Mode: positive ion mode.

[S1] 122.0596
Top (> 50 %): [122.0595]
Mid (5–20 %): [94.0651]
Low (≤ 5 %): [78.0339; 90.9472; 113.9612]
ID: Likely formula C7H7NO ([M+H]+, ion C7H8NO+). RT 2.0 min.
Chance of each structure for C7H7NO [M+H]+: Formanilide, O=CNc1ccccc1 0.36; other 0.64
Fragment ions: 78.0339: C5H4N+ loss of C2H4O; 94.0651: C6H8N+ loss of CO; 122.0595: C7H8NO+ (precursor)

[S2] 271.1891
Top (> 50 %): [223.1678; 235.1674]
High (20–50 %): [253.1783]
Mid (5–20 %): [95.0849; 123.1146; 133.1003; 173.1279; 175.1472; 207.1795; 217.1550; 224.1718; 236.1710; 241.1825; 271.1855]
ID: The ion is C15H27O4+. This ion alone may not settle the call. RT 2.1 min.
Fragment ions: 95.0849: C7H11+; 133.1003: C10H13+; 175.1472: C13H19+ loss of C2H8O4; 223.1678: C14H23O2+ loss of CH4O2; 235.1674: C15H23O2+ loss of 2 H2O; 253.1783: C15H25O3+ loss of H2O

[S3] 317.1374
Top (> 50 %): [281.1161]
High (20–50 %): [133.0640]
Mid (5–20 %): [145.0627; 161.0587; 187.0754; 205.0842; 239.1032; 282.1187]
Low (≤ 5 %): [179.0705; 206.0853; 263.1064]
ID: Likely formula C18H20O5 ([M+H]+, ion C18H21O5+). RT 2.8 min.
Fragment ions: 133.0640: C9H9O+; 161.0587: C10H9O2+; 179.0705: C10H11O3+; 187.0754: C12H11O2+; 205.0842: C12H13O3+; 263.1064: C18H15O2+ loss of 3 H2O; 281.1161: C18H17O3+ loss of 2 H2O

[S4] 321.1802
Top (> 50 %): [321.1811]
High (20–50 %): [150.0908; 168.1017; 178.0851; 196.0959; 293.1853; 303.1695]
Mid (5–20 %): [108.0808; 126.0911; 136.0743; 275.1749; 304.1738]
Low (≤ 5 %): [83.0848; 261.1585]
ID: Likely formula C17H24N2O4 ([M+H]+, ion C17H25N2O4+). RT 3.4 min.
Fragment ions: 83.0848: C6H11+; 108.0808: C7H10N+; 126.0911: C7H12NO+; 136.0743: C8H10NO+; 150.0908: C9H12NO+; 168.1017: C9H14NO2+; 178.0851: C10H12NO2+; 196.0959: C10H14NO3+; 261.1585: C15H21N2O2+ loss of C2H4O2; 275.1749: C16H23N2O2+ loss of CH2O2; 293.1853: C16H25N2O3+ loss of CO; 303.1695: C17H23N2O3+ loss of H2O; 321.1811: C17H25N2O4+ (precursor)

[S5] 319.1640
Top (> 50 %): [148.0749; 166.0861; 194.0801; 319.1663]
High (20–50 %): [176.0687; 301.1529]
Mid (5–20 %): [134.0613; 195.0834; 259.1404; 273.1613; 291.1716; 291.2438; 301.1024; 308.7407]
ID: Likely formula C17H22N2O4 ([M+H]+, ion C17H23N2O4+). RT 3.2 min.
Fragment ions: 148.0749: C9H10NO+; 166.0861: C9H12NO2+; 176.0687: C10H10NO2+; 194.0801: C10H12NO3+; 301.1529: C17H21N2O3+ loss of H2O; 319.1663: C17H23N2O4+ (precursor)

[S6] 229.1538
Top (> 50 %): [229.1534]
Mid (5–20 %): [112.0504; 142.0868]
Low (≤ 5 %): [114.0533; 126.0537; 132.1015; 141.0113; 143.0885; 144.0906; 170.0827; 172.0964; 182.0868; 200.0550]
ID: The ion is C11H21N2O3+. RT 0.3 min.
Chance of each structure: Tmap, CC(C(=O)N1CCCC1C(=O)[O-])[N+](C)(C)C as [M]+ 0.30; C[N+](C)(C)CCC(=O)N1CCCC1C(=O)O as [M]+ (in silico) 0.05; other 0.65
Fragment ions: 126.0537: C6H8NO2+; 132.1015: C6H14NO2+ loss of C5H7NO; 142.0868: C7H12NO2+ loss of C4H9NO; 172.0964: C8H14NO3+ loss of C3H7N; 229.1534: C11H21N2O3+ (precursor)

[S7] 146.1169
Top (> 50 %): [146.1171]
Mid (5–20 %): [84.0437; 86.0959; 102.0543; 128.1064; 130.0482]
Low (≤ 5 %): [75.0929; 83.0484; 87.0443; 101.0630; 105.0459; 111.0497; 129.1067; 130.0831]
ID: The ion is C7H16NO2+. RT 0.3 min.
Fragment ions: 83.0484: C5H7O+ loss of C2H9NO; 84.0437: C4H6NO+ loss of C3H10O; 86.0959: C5H12N+ loss of C2H4O2; 87.0443: C4H7O2+ loss of C3H9N; 102.0543: C4H8NO2+ loss of C3H8; 128.1064: C7H14NO+ loss of H2O; 146.1171: C7H16NO2+ (precursor)

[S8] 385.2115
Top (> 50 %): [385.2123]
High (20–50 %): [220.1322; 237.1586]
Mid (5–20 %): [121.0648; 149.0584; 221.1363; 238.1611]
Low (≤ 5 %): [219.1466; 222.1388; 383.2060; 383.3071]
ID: The ion is C22H29N2O4+. RT 3.1 min.
Fragment ions: 121.0648: C8H9O+; 149.0584: C9H9O2+; 219.1466: C13H19N2O+; 220.1322: C13H18NO2+; 237.1586: C13H21N2O2+; 385.2123: C22H29N2O4+ (precursor)

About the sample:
Organism: Mus musculus
Mass spectrometer: maXis
Study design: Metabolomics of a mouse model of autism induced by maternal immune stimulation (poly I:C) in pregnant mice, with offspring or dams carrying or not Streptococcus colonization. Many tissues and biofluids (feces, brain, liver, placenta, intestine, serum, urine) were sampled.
Material: feces
Title: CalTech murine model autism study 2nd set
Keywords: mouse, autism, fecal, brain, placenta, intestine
